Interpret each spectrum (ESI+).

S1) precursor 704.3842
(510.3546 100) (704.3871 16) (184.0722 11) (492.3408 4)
Formula only (level 4): C44H50FN3O4, [M+H]+. tR 126 s.
Annotated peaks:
510.3546 C36H45FN+ (C8H6N2O4 lost)
704.3871 precursor

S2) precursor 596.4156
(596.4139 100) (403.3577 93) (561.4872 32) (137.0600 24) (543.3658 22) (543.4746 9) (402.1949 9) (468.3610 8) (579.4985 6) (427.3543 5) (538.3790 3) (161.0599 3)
Likely formula C33H54O8 ([M+NH4]+, ion C33H58NO8+). tR 172 s.
Annotated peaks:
137.0600 C8H9O2+
403.3577 C27H47O2+ (C6H11NO6 lost)
596.4139 precursor

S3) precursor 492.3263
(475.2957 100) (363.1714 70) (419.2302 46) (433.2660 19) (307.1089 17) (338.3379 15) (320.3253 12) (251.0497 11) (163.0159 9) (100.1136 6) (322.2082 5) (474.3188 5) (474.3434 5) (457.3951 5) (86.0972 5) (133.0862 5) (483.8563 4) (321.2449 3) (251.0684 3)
Likely formula C28H43O4P ([M+NH4]+, ion C28H47NO4P+). Class: Organic phosphoric acids and derivatives. tR 182 s.
Annotated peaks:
163.0159 C5H8O4P+
307.1089 C16H20O4P+ (C12H27N lost)
363.1714 C20H28O4P+ (C8H19N lost)
475.2957 C28H44O4P+ (NH3 lost)
Structure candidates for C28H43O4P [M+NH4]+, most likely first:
bis(2,4-ditert-butylphenyl) hydrogen phosphate, CC(C)(C)c1ccc(OP(=O)(O)Oc2ccc(C(C)(C)C)cc2C(C)(C)C)c(C(C)(C)C)c1 (0.41)
none of these (0.59)

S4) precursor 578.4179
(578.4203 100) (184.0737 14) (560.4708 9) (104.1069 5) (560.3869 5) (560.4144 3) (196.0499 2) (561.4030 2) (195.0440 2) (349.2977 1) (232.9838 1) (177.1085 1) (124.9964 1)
[M+H]+ of LPC 22:1, C30H60NO7P (rule-based lipid annotation). tR 211 s.
Annotated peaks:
104.1069 C5H14NO+
184.0737 C5H15NO4P+
578.4203 precursor

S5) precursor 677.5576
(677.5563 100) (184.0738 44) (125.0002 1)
Likely formula C37H77N2O6P ([M+H]+, ion C37H78N2O6P+). Class: Sphingolipids. tR 330 s.
Annotated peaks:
184.0738 C5H15NO4P+
677.5563 precursor

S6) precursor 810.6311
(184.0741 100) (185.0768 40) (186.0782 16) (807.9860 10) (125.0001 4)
Formula only (level 4): ion C47H89NO7P+; adduct uncertain. tR 384 s.
Annotated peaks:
184.0741 C5H15NO4P+

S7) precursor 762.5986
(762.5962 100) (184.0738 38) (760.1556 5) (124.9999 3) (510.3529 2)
phosphatidylcholine; PC 34:0; C42H84NO8P; [M+H]+. Sum composition; the individual chains are not resolved. tR 434 s.
Annotated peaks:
124.9999 C2H6O4P+
184.0738 C5H15NO4P+
762.5962 precursor

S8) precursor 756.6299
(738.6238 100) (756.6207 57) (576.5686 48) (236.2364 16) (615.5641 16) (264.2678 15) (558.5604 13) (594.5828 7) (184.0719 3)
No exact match. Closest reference: Hex2Cer 38:1;O2 ([M+H]+ 918.6876), shifted by -162.0528 (-C6H10O5). Formula C44H85NO8, [M+H]+. The scaffold is a hypothesis. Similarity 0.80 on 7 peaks. tR 447 s.
Annotated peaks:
236.2364 C16H30N+
264.2678 C18H34N+

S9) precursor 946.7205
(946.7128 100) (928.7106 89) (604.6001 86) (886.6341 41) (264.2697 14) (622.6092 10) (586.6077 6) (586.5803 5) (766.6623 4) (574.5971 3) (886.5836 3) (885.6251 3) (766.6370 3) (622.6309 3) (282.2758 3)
Level 3: C52H99NO13 | [M+H]+ | Hex2Cer 18:1;O2/22:0 or isomer. Double-bond positions are not determined. Class: dihexosylceramide. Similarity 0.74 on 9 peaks. tR 464 s.
Annotated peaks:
264.2697 C18H34N+
574.5971 C39H76NO+
766.6370 C49H84NO5+ (C3H16O8 lost)
928.7106 C52H98NO12+ (H2O lost)
946.7128 precursor

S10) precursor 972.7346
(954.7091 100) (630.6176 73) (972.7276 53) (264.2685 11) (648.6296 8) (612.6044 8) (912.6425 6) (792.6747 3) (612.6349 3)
C54H102NO13+ fits the precursor and fragments; [M+H]+ of C54H101NO13. Structure not assigned. tR 464 s.
Annotated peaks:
264.2685 C18H34N+
630.6176 C42H80NO2+
648.6296 C42H82NO3+
954.7091 C54H98O13+•
972.7276 precursor

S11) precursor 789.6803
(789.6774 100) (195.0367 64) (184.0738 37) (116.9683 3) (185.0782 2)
Lipid: SM 40:0;O2 (C45H93N2O6P, [M+H]+). Only the total of carbons and double bonds is known. tR 481 s.
Annotated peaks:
184.0738 C5H15NO4P+

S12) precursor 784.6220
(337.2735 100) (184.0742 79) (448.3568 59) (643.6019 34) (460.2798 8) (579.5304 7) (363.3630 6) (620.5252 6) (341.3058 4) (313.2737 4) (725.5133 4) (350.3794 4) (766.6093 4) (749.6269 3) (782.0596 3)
Composition C45H87NO7P+; not identified further. Class: Glycerophospholipids. tR 506 s.
Annotated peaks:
184.0742 C5H15NO4P+
313.2737 C19H37O3+
337.2735 C21H37O3+
341.3058 C21H41O3+
363.3630 C25H47O+
448.3568 C24H51NO4P+
643.6019 C43H79O3+ (C2H8NO4P lost)

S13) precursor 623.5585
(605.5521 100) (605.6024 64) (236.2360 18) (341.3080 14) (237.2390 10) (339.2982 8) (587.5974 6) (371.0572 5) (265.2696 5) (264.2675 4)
Likely formula C39H74O5 ([M+H]+, ion C39H75O5+). Class: Glycerolipids. tR 518 s.
Annotated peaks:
341.3080 C21H41O3+
605.5521 C39H73O4+ (H2O lost)

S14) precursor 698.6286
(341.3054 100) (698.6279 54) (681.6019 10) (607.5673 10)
Composition C42H84NO6+; not identified further. Class: Glycerolipids. tR 569 s.
Annotated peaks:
341.3054 C21H41O3+
607.5673 C39H75O4+ (C3H9NO2 lost)
681.6019 C42H81O6+ (NH3 lost)
698.6279 precursor

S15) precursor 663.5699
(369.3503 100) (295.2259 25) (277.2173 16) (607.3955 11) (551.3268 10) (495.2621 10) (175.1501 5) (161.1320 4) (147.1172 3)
Likely formula C45H74O3 ([M+H]+, ion C45H75O3+). Class: Steroids and steroid derivatives. tR 572 s.
Annotated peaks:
161.1320 C12H17+
277.2173 C18H29O2+
295.2259 C18H31O3+
369.3503 C27H45+

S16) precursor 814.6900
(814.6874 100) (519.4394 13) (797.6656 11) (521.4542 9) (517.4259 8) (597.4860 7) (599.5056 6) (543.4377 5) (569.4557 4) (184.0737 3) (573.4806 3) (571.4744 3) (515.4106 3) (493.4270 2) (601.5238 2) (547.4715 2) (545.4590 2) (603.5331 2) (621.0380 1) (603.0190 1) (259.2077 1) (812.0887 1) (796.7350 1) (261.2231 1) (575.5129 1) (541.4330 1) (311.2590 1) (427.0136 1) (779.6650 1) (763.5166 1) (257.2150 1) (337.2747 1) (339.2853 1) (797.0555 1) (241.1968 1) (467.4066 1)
Precursor ion composition C51H92NO6+; no structure assigned. tR 575 s.
Annotated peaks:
184.0737 C9H12O4+•
241.1968 C18H25+
259.2077 C18H27O+
261.2231 C18H29O+
311.2590 C19H35O3+
337.2747 C21H37O3+
493.4270 C31H57O4+
515.4106 C33H55O4+
517.4259 C33H57O4+
519.4394 C33H59O4+
545.4590 C35H61O4+
547.4715 C35H63O4+
569.4557 C37H61O4+
571.4744 C37H63O4+
573.4806 C36H63NO4+•
597.4860 C39H65O4+
599.5056 C39H67O4+
601.5238 C39H69O4+
603.5331 C39H71O4+
797.6656 C51H89O6+ (NH3 lost)
814.6874 precursor

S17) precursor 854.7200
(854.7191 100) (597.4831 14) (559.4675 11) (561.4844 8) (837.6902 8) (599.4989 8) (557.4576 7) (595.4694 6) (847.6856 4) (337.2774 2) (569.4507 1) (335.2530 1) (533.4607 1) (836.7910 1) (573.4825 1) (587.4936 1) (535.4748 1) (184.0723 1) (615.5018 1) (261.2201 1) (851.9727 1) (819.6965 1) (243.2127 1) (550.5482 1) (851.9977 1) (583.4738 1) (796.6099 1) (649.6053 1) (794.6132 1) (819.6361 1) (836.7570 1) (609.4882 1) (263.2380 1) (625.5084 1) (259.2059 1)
Precursor ion composition C54H96NO6+; no structure assigned. tR 588 s.
Annotated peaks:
243.2127 C18H27+
337.2774 C24H35N+•
535.4748 C34H63O4+
557.4576 C36H61O4+
583.4738 C38H63O4+
615.5018 C39H67O5+
854.7191 precursor

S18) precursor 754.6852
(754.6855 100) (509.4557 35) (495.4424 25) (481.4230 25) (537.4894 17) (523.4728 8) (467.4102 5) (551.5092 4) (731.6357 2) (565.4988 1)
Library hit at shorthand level: TG 43:0 | C46H88O6 | [M+NH4]+. Only the total of carbons and double bonds is known. Class: triacylglycerol. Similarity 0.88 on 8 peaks. tR 597 s.
Annotated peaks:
467.4102 C29H55O4+
495.4424 C31H59O4+
509.4557 C32H61O4+
523.4728 C33H63O4+
537.4894 C34H65O4+
754.6855 precursor

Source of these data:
Source: Homo sapiens
Run details: method: positive mode QTOF; clinical group: healthy control; material: fasted plasma
Project: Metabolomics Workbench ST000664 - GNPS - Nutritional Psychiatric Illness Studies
